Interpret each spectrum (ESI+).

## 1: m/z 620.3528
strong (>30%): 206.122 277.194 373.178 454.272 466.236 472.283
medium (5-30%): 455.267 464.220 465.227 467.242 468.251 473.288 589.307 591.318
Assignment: Ion C37H43FN7O+; neutral C37H42FN7O, RDBE 20; structure open. Retention 271 s.
Peak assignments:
  277.194 C21H25+
  373.178 C21H21N6O+
  455.267 C29H32FN4+ (loss of C8H11N3O)
  589.307 C36H38FN6O+ (loss of CH5N)

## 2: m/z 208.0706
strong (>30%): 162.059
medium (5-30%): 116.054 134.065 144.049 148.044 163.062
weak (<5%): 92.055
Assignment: Best formula C7H8F3N3O as [M+H]+; not identified further. Retention 168 s.

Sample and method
Organism: Mus musculus
Mass spectrometer: impact
Sample metadata: method: LC-MS C18 positive ESI, maXis Impact; infection phase: post; health: healthy; latitude and longitude as deposited: 32.84 N, 117.26 W; material: feces; extract: 50% methanol; time: day 3 post-infection; treatment: uninfected control
